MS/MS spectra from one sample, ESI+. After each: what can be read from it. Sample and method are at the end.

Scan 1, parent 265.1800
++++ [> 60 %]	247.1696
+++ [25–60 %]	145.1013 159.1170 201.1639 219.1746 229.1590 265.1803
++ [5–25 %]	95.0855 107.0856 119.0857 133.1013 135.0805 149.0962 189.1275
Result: Ion C16H25O3+, likely [M+H]+ of C16H24O3; structure open. Retention time: 9.4 min.
Peak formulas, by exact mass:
- 265.1803 precursor
- 247.1696 C16H23O2+
- 229.1590 C16H21O+
- 219.1746 C15H23O+
- 201.1639 C15H21+
- 189.1275 C13H17O+
- 159.1170 C12H15+
- 149.0962 C10H13O+
- 135.0805 C9H11O+
- 119.0857 C9H11+
- 107.0856 C8H11+
- 95.0855 C7H11+

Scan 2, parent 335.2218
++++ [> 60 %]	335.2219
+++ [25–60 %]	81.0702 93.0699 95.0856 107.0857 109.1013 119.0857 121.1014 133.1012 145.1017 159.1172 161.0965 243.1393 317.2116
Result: Composition C20H31O4+; not identified further. Retention time: 9.1 min.
Peak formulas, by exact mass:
- 335.2219 precursor
- 317.2116 C20H29O3+
- 161.0965 C11H13O+
- 159.1172 C12H15+
- 119.0857 C9H11+
- 109.1013 C8H13+
- 107.0857 C8H11+
- 95.0856 C7H11+
- 93.0699 C7H9+
- 81.0702 C6H9+

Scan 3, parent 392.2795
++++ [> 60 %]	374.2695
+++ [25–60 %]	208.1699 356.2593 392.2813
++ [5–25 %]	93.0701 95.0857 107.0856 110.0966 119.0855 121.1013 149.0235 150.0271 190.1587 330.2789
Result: Composition C23H38NO4+; not identified further. Retention time: 9.4 min.
Peak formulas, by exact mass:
- 392.2813 precursor
- 374.2695 C23H36NO3+
- 356.2593 C23H34NO2+
- 330.2789 C22H36NO+
- 208.1699 C13H22NO+
- 190.1587 C13H20N+
- 149.0235 C8H5O3+
- 119.0855 C9H11+
- 110.0966 C7H12N+
- 107.0856 C8H11+
- 95.0857 C7H11+
- 93.0701 C7H9+

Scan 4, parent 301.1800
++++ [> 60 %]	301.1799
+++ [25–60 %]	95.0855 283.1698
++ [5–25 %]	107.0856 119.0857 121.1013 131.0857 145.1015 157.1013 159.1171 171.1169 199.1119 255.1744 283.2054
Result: Composition C19H25O3+; not identified further. Retention time: 9.2 min.
Peak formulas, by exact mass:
- 301.1799 precursor
- 283.1698 C19H23O2+
- 255.1744 C18H23O+
- 199.1119 C14H15O+
- 171.1169 C13H15+
- 159.1171 C12H15+
- 157.1013 C12H13+
- 131.0857 C10H11+
- 119.0857 C9H11+
- 107.0856 C8H11+
- 95.0855 C7H11+

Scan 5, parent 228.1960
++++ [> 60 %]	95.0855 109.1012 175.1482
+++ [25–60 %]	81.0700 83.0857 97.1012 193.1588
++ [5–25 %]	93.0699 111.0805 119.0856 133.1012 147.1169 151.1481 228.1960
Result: Composition C13H26NO2+; not identified further. Likely class: Fatty Acyls. Retention time: 9.4 min.
Peak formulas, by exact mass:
- 228.1960 precursor
- 193.1588 C13H21O+
- 175.1482 C13H19+
- 151.1481 C11H19+
- 147.1169 C11H15+
- 119.0856 C9H11+
- 111.0805 C7H11O+
- 109.1012 C8H13+
- 97.1012 C7H13+
- 95.0855 C7H11+
- 93.0699 C7H9+
- 83.0857 C6H11+
- 81.0700 C6H9+

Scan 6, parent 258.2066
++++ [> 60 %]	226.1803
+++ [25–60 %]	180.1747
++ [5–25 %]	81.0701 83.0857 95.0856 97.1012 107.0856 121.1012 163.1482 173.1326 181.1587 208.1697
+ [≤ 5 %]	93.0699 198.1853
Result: Ion C14H28NO3+, likely [M+H]+ of C14H27NO3; structure open. Likely class: Fatty Acyls. Retention time: 9.1 min.
Ranked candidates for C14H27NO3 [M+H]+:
- COC(=O)CCCCCCCCCCCC(N)=O (in silico): 9%
- 14-amino-14-oxotetradecanoic acid, NC(=O)CCCCCCCCCCCCC(=O)O (in silico): 3%
- none of these: 88%
Peak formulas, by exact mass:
- 226.1803 C13H24NO2+
- 208.1697 C13H22NO+
- 198.1853 C12H24NO+
- 181.1587 C12H21O+
- 180.1747 C12H22N+
- 173.1326 C13H17+
- 163.1482 C12H19+
- 107.0856 C8H11+
- 97.1012 C7H13+
- 95.0856 C7H11+
- 93.0699 C7H9+
- 83.0857 C6H11+
- 81.0701 C6H9+

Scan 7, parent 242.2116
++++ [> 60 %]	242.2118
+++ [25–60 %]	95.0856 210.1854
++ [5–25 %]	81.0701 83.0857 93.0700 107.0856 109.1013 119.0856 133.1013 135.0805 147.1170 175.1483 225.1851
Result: Composition C14H28NO2+; not identified further. Retention time: 9.4 min.
Peak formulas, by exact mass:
- 242.2118 precursor
- 225.1851 C14H25O2+
- 210.1854 C13H24NO+
- 175.1483 C13H19+
- 147.1170 C11H15+
- 119.0856 C9H11+
- 109.1013 C8H13+
- 107.0856 C8H11+
- 95.0856 C7H11+
- 93.0700 C7H9+
- 83.0857 C6H11+
- 81.0701 C6H9+

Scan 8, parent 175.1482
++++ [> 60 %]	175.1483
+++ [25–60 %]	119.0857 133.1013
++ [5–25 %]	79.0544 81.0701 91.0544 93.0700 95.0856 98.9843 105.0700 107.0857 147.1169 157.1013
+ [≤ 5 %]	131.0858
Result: Composition C13H19+; not identified further. Retention time: 9.4 min.
Ranked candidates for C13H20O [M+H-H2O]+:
- 2,5,5-trimethyl-1,3,6,7-tetrahydronaphthalen-2-ol, CC1(O)CC=C2C(=CCCC2(C)C)C1: 12%
- CC1=CC2=CC(O)CC(C)(C)C2CC1 (in silico): 3%
- none of these: 85%
Peak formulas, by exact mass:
- 175.1483 precursor
- 147.1169 C11H15+
- 131.0858 C10H11+
- 119.0857 C9H11+
- 107.0857 C8H11+
- 105.0700 C8H9+
- 95.0856 C7H11+
- 93.0700 C7H9+
- 91.0544 C7H7+
- 81.0701 C6H9+
- 79.0544 C6H7+

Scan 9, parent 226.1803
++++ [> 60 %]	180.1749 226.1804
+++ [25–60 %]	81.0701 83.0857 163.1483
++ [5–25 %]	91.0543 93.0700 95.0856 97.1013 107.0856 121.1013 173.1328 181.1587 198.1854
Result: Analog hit: Brassylic acid | O=C(O)CCCCCCCCCCCC(=O)O | [M+H-H2O]+ | delta -0.9840 | +HN -O. 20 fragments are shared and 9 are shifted. That gives C13H24NO2+. Likely change: O replaced by NH (such as acid to amide). The scaffold is a hypothesis. May be an in-source fragment of scan 6. Retention time: 9.2 min.
Peak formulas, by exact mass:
- 226.1804 precursor
- 181.1587 C12H21O+
- 180.1749 C12H22N+
- 173.1328 C13H17+
- 163.1483 C12H19+
- 107.0856 C8H11+
- 97.1013 C7H13+
- 95.0856 C7H11+
- 93.0700 C7H9+
- 91.0543 C7H7+
- 83.0857 C6H11+
- 81.0701 C6H9+

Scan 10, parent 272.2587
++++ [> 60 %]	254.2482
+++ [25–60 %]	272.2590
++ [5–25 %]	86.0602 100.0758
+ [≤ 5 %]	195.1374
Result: Ion C16H34NO2+, likely [M+H]+ of C16H33NO2; structure open. Retention time: 9.0 min.
Ranked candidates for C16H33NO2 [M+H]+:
- CCCCCCCCCCCCN1CCOC(O)C1 (in silico): 11%
- none of these: 89%
Peak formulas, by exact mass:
- 272.2590 precursor
- 254.2482 C16H32NO+
- 100.0758 C5H10NO+
- 86.0602 C4H8NO+

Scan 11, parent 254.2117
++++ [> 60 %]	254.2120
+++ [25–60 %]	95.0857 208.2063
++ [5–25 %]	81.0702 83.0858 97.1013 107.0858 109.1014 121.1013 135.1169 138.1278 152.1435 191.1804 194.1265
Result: Composition C15H28NO2+; not identified further. Retention time: 8.9 min.
Peak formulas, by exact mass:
- 254.2120 precursor
- 208.2063 C14H26N+
- 191.1804 C14H23+
- 152.1435 C10H18N+
- 138.1278 C9H16N+
- 135.1169 C10H15+
- 109.1014 C8H13+
- 107.0858 C8H11+
- 97.1013 C7H13+
- 95.0857 C7H11+
- 83.0858 C6H11+
- 81.0702 C6H9+

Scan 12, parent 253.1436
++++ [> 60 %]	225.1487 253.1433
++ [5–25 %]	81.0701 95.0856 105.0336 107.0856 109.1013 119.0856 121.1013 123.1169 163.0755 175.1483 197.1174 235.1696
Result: Composition C14H21O4+; not identified further. Retention time: 9.5 min.
Peak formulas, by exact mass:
- 253.1433 precursor
- 225.1487 C13H21O3+
- 197.1174 C11H17O3+
- 175.1483 C13H19+
- 163.0755 C10H11O2+
- 123.1169 C9H15+
- 119.0856 C9H11+
- 109.1013 C8H13+
- 107.0856 C8H11+
- 105.0336 C7H5O+
- 95.0856 C7H11+
- 81.0701 C6H9+

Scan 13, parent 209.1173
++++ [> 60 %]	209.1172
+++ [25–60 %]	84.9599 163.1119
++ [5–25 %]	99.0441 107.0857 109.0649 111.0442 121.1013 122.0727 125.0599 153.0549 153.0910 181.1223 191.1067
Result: Composition C12H17O3+; not identified further. Retention time: 9.2 min.
Peak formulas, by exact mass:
- 209.1172 precursor
- 191.1067 C12H15O2+
- 181.1223 C11H17O2+
- 163.1119 C11H15O+
- 153.0910 C9H13O2+
- 153.0549 C8H9O3+
- 125.0599 C7H9O2+
- 122.0727 C8H10O+•
- 111.0442 C6H7O2+
- 109.0649 C7H9O+
- 107.0857 C8H11+
- 99.0441 C5H7O2+

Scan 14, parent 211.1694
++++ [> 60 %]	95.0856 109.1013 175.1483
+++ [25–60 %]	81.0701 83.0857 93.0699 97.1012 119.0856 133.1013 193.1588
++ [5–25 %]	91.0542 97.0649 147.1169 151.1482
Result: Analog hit: 3-hydroxylauric acid | CCCCCCCCCC(O)CC(=O)O | [M+H-H2O]+ | delta +12.0000 | +C. (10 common, 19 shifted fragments) That gives C13H23O2+. The link is tentative. Retention time: 9.4 min.
Peak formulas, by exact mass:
- 193.1588 C13H21O+
- 175.1483 C13H19+
- 151.1482 C11H19+
- 147.1169 C11H15+
- 109.1013 C8H13+
- 97.1012 C7H13+
- 97.0649 C6H9O+
- 95.0856 C7H11+
- 93.0699 C7H9+
- 91.0542 C7H7+
- 83.0857 C6H11+
- 81.0701 C6H9+

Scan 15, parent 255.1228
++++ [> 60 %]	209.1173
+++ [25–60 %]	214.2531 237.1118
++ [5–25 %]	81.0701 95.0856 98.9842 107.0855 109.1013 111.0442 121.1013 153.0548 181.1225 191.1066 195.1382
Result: Ion C13H19O5+, likely [M+H]+ of C13H18O5; structure open. Retention time: 9.3 min.
Peak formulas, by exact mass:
- 237.1118 C13H17O4+
- 209.1173 C12H17O3+
- 191.1066 C12H15O2+
- 181.1225 C11H17O2+
- 153.0548 C8H9O3+
- 111.0442 C6H7O2+
- 109.1013 C8H13+
- 107.0855 C8H11+
- 95.0856 C7H11+
- 81.0701 C6H9+

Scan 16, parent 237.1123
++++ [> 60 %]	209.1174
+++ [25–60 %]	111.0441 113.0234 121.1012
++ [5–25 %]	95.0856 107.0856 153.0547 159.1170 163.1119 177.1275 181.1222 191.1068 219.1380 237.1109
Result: Composition C13H17O4+; not identified further. Retention time: 9.3 min.
Peak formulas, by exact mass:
- 237.1109 precursor
- 209.1174 C12H17O3+
- 191.1068 C12H15O2+
- 181.1222 C11H17O2+
- 163.1119 C11H15O+
- 159.1170 C12H15+
- 153.0547 C8H9O3+
- 113.0234 C5H5O3+
- 111.0441 C6H7O2+
- 107.0856 C8H11+
- 95.0856 C7H11+

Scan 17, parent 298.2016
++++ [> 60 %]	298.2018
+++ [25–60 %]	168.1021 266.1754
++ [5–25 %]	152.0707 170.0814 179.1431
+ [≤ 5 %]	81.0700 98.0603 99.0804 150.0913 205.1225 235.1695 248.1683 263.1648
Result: Composition C16H28NO4+; not identified further. Retention time: 9.3 min.
Peak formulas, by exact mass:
- 298.2018 precursor
- 266.1754 C15H24NO3+
- 263.1648 C16H23O3+
- 235.1695 C15H23O2+
- 205.1225 C13H17O2+
- 179.1431 C12H19O+
- 170.0814 C8H12NO3+
- 168.1021 C9H14NO2+
- 152.0707 C8H10NO2+
- 150.0913 C9H12NO+
- 99.0804 C6H11O+
- 98.0603 C5H8NO+
- 81.0700 C6H9+

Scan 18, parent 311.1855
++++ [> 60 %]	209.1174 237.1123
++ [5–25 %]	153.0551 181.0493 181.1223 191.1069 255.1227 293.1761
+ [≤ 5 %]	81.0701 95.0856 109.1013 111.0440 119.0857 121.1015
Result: Best ion formula, uncertain: C17H27O5+. Retention time: 9.4 min.
Peak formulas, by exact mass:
- 255.1227 C13H19O5+
- 237.1123 C13H17O4+
- 209.1174 C12H17O3+
- 191.1069 C12H15O2+
- 181.1223 C11H17O2+
- 181.0493 C9H9O4+
- 153.0551 C8H9O3+
- 119.0857 C9H11+
- 111.0440 C6H7O2+
- 109.1013 C8H13+
- 95.0856 C7H11+
- 81.0701 C6H9+

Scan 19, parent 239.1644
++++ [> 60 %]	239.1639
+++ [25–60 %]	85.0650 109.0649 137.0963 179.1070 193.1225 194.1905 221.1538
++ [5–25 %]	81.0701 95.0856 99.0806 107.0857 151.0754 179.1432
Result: Ion C14H23O3+, likely [M+H]+ of C14H22O3; structure open. Retention time: 9.1 min.
Peak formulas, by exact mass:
- 239.1639 precursor
- 221.1538 C14H21O2+
- 193.1225 C12H17O2+
- 179.1432 C12H19O+
- 179.1070 C11H15O2+
- 151.0754 C9H11O2+
- 137.0963 C9H13O+
- 109.0649 C7H9O+
- 107.0857 C8H11+
- 99.0806 C6H11O+
- 95.0856 C7H11+
- 85.0650 C5H9O+
- 81.0701 C6H9+

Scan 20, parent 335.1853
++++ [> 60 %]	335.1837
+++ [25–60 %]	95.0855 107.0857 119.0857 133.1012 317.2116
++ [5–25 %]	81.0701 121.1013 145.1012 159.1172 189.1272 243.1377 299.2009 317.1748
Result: Composition C19H27O5+; not identified further. Retention time: 9.1 min.
Peak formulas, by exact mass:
- 335.1837 precursor
- 317.1748 C19H25O4+
- 243.1377 C16H19O2+
- 189.1272 C13H17O+
- 159.1172 C12H15+
- 119.0857 C9H11+
- 107.0857 C8H11+
- 95.0855 C7H11+
- 81.0701 C6H9+

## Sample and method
Source given for the study: environmental samples
Acquired on: Q Exactive
Material: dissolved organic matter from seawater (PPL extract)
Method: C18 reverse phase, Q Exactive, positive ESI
Extract: solid phase extraction (PPL), methanol
Study: Lab ETNP 2017 and 2018
Tags: DOM, marine metabolomes
